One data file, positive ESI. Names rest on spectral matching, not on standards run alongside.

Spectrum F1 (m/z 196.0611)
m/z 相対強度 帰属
83.9299 896
93.0702 746 C7H9+
95.0493 710 C6H7O+
102.9483 636
103.9573 575
113.9652 938
119.9510 1016
122.0601 808 C7H8NO+ (loss of C2H2O3)
123.0441 1222 C7H7O2+ (loss of C2H3NO2)
125.9642 915
126.9721 887
131.9512 1370
137.0490 2351
139.0629 860
140.0707 4905 C7H10NO2+ (loss of C2O2)
140.9514 638
144.9833 579
149.9616 2810
150.0551 7051 C8H8NO2+ (loss of CH2O2)
151.0605 758
167.9722 917
172.9547 801
172.9801 2069
174.9853 605
178.0500 8784 C9H8NO3+ (loss of H2O)
179.0540 1143
181.0398 1626
196.0607 10000 C9H10NO4+ (precursor)
Result: C9H10NO4+; most likely C9H9NO4 as [M+H]+. No structure assigned. (p = 0.95). RT = 0.5 min.
Possible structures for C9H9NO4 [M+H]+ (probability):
- 2-Hydroxy-7-methoxy-2H-1,4-benzoxazin-3(4H)-one, COc1ccc2c(c1)OC(O)C(=O)N2 35%
- none of these 65%

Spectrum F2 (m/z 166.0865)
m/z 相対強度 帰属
84.9598 877
103.0542 428 C8H7+ (loss of CH5NO2)
120.0808 10000 C8H10N+ (loss of CH2O2)
121.0841 1117
131.0491 343 C9H7O+ (loss of H2O + NH3)
166.0863 344 C9H12NO2+ (precursor)
Result: Phenylalanine, C9H11NO2, [M+H]+, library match (level 2). SMILES NC(Cc1ccccc1)C(=O)O. Belongs to Organic acids and derivatives > Carboxylic acids and derivatives. RT = 0.5 min

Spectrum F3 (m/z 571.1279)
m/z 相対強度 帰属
135.0053 3804 C5H4NaO3+
185.0422 8008 C6H10NaO5+
186.0480 709
297.0577 10000 C11H14NaO8+
298.0607 1520
Result: The ion is C22H28NaO16+. (p = 0.98). RT = 0.5 min

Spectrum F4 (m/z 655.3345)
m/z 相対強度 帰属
84.0819 848
98.0973 472 C6H12N+
100.0769 234
112.1123 2205 C7H14N+
129.1387 1614 C7H17N2+
155.1205 1617
171.0774 234 C7H11N2O3+
175.2272 225
184.1470 275
198.1632 1024
212.1796 1270
229.2073 426
240.1743 925 C17H22N+
251.0743 950
265.0895 459
348.1297 381 C14H22NO9+
419.2003 281
447.8076 211
476.2564 260
493.2919 244 C26H41N2O7+
626.3219 329
638.3169 364
655.3339 10000 C34H47N4O9+ (precursor)
Result: C34H47N4O9+; most likely C34H46N4O9 as [M+H]+. No structure assigned. (p = 0.93). RT = 0.6 min

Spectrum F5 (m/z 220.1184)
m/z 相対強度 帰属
85.0649 687 C5H9O+
86.0964 264 C5H12N+
90.0550 10000 C3H8NO2+
90.9767 836
91.0585 365
95.0490 362 C6H7O+
98.0237 742 C4H4NO2+
103.0754 857 C5H11O2+ (*C(O)C(C)(C)CO)
113.0598 214 C6H9O2+
116.0343 1722 C4H6NO3+ (*C(=O)NCCC(=O)O)
119.0492 460
124.0758 1382 C7H10NO+ (loss of C2H8O4)
142.0865 782 C7H12NO2+ (loss of C2H6O3)
163.0387 348
166.0862 365 C9H12NO2+ (loss of 3 H2O)
174.1126 315 C8H16NO3+ (loss of CH2O2)
175.0865 284
178.1228 533
184.0970 2644 C9H14NO3+ (loss of 2 H2O)
185.0999 362
202.1075 3418 C9H16NO4+ (loss of H2O)
203.1109 491
220.1180 3728 C9H18NO5+ (precursor)
Result: Putatively pantothenic acid (C9H17NO5, [M+H]+): CC(C)(CO)C(O)C(=O)NCCC(=O)O A positional isomer or stereoisomer could give the same spectrum. Class: Organic oxygen compounds > Organooxygen compounds. RT = 0.6 min

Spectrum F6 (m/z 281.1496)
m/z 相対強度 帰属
107.0491 199 C7H7O+
118.0867 55
133.0651 127 C9H9O+
134.0601 846 C8H8NO+
135.0634 85
148.0760 104 C9H10NO+
176.0706 323 C10H10NO2+
235.1443 2472 C13H19N2O2+ (loss of CH2O2)
236.1475 441
281.1494 10000 C14H21N2O4+ (precursor)
Result: Ion formula probably C14H21N2O4+. Likely class: Carboxylic acids and derivatives. (p = 0.90). RT = 0.6 min.
Possible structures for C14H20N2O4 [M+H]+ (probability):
- CCC(C)C(N=Cc1c(CO)cnc(C)c1O)C(=O)O 17%
- Val-Tyr, CC(C)C(N)C(=O)NC(Cc1ccc(O)cc1)C(=O)O 3%
- none of these 80%

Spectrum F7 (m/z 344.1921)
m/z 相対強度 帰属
85.0293 920 C4H5O2+
89.0600 1339 C4H9O2+
103.0754 7251 C5H11O2+
104.0798 306
116.0720 211
133.0876 992
164.0362 236
165.1124 10000 C7H17O4+
166.1178 837
232.9310 341
237.0319 220
Result: C13H30NO9+; most likely C13H26O9 as [M+NH4]+. No structure assigned. Likely class: Organooxygen compounds. (p = 1.00). RT = 0.6 min.
Possible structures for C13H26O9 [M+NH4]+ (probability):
- COCCOCCOCCOC1OC(CO)C(O)C(O)C1O (in silico) 20%
- none of these 80%

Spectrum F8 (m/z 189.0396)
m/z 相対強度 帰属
86.0965 280
105.9630 437
111.0078 2620 C5H3O3+ (loss of C2H6O3)
116.9662 443
121.9661 242
125.0234 223
129.0183 327
132.1036 203
139.0027 10000
139.9824 733
140.0059 868
153.0182 269
157.0134 4324 C6H5O5+ (loss of CH4O)
158.0168 474
167.9771 1327
Result: C7H9O6+; most likely C7H8O6 as [M+H]+. No structure assigned. Likely class: Carboxylic acids and derivatives. (p = 0.98). RT = 0.7 min.
Possible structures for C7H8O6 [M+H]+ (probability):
- 2-(methoxycarbonylmethyl)but-2-enedioic acid, COC(=O)CC(=CC(=O)O)C(=O)O 21%
- 3-(methoxycarbonyl)pent-2-enedioic acid, COC(=O)C(=CC(=O)O)CC(=O)O 10%
- none of these 69%

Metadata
Sample origin: Zea mays
Mass spectrometer: Q-Exactive
Preparation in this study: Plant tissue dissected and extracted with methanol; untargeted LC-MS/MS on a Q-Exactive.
Material: corn plant tissue
Extract: methanol
Treatment: untreated control
Dataset: Corn-Bacillus Interaction V
